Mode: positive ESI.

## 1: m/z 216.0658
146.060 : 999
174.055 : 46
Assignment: Ion formula C12H10NO3+; adduct and structure open. Estimated probability 1.00. CE 27.5.
Fragment ions: 146.060 C9H8NO+ (C3H2O2 lost); 174.055 C10H8NO2+ (C2H2O lost)

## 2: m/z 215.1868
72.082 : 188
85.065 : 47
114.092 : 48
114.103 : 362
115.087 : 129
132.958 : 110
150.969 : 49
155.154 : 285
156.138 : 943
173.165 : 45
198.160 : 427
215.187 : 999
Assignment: Ion C10H23N4O+, likely [M+H]+ of C10H22N4O; structure open. Estimated probability 0.98. CE 27.5.
Ranked candidates for C10H22N4O [M+H]+: CC(C)CC(=O)NCCCCNC(=N)N (in silico): 10%; N-[4-(diaminomethylideneamino)butyl]pentanamide, CCCCC(=O)NCCCCNC(=N)N (in silico): 3%; not listed: 87%
Fragment ions: 72.082 C4H10N+ (C6H13N3O lost); 85.065 C5H9O+ (C5H14N4 lost); 114.092 C6H12NO+ (C4H11N3 lost); 114.103 C5H12N3+ (C5H11NO lost); 115.087 C5H11N2O+ (C5H12N2 lost); 155.154 C9H19N2+ (CH4N2O lost); 156.138 C9H18NO+ (CH5N3 lost); 173.165 C9H21N2O+ (CH2N2 lost); 198.160 C10H20N3O+ (NH3 lost); 215.187 C10H23N4O+ precursor

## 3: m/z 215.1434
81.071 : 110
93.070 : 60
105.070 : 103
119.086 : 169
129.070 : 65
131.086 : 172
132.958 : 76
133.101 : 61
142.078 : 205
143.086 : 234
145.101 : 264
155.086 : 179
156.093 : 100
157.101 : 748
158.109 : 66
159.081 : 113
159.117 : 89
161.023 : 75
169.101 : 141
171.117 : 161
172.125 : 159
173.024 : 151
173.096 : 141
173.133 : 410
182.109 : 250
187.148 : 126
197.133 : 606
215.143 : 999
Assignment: Ion formula C15H19O+; adduct and structure open. Class: Prenol lipids. Estimated probability 1.00. CE 27.5.
Fragment ions: 81.071 C6H9+ (C9H10O lost); 93.070 C7H9+ (C8H10O lost); 105.070 C8H9+ (C7H10O lost); 119.086 C9H11+ (C6H8O lost); 129.070 C10H9+ (C5H10O lost); 131.086 C10H11+ (C5H8O lost); 133.101 C10H13+ (C5H6O lost); 142.078 C11H10+•; 143.086 C11H11+ (C4H8O lost); 145.101 C11H13+ (C4H6O lost); 155.086 C12H11+ (C3H8O lost); 156.093 C12H12+•; 157.101 C12H13+ (C3H6O lost); 159.081 C11H11O+ (C4H8 lost); 159.117 C12H15+ (C3H4O lost); 169.101 C13H13+ (C2H6O lost); 171.117 C13H15+ (C2H4O lost); 172.125 C13H16+•; 173.096 C12H13O+ (C3H6 lost); 173.133 C13H17+ (C2H2O lost); 182.109 C14H14+•; 187.148 C14H19+ (CO lost); 197.133 C15H17+ (H2O lost); 215.143 C15H19O+ precursor

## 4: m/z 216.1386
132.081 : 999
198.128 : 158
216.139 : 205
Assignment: Ion C14H18NO+, likely [M+H]+ of C14H17NO; structure open. Estimated probability 0.96. CE 27.5.
Fragment ions: 132.081 C9H10N+ (C5H8O lost); 198.128 C14H16N+ (H2O lost); 216.139 C14H18NO+ precursor

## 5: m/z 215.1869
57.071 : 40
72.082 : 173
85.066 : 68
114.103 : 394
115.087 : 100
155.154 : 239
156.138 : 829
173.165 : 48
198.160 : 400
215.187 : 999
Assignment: Ion C10H23N4O+, likely [M+H]+ of C10H22N4O; structure open. Estimated probability 1.00. CE 27.5.
Ranked candidates for C10H22N4O [M+H]+: CC(C)CC(=O)NCCCCNC(=N)N (in silico): 10%; N-[4-(diaminomethylideneamino)butyl]pentanamide, CCCCC(=O)NCCCCNC(=N)N (in silico): 3%; not listed: 87%
Fragment ions: 57.071 C4H9+ (C6H14N4O lost); 72.082 C4H10N+ (C6H13N3O lost); 85.066 C5H9O+ (C5H14N4 lost); 114.103 C5H12N3+ (C5H11NO lost); 115.087 C5H11N2O+ (C5H12N2 lost); 155.154 C9H19N2+ (CH4N2O lost); 156.138 C9H18NO+ (CH5N3 lost); 173.165 C9H21N2O+ (CH2N2 lost); 198.160 C10H20N3O+ (NH3 lost); 215.187 C10H23N4O+ precursor

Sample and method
Study organism: Selaginella moellendorffii
Acquired on: Q Exactive
Data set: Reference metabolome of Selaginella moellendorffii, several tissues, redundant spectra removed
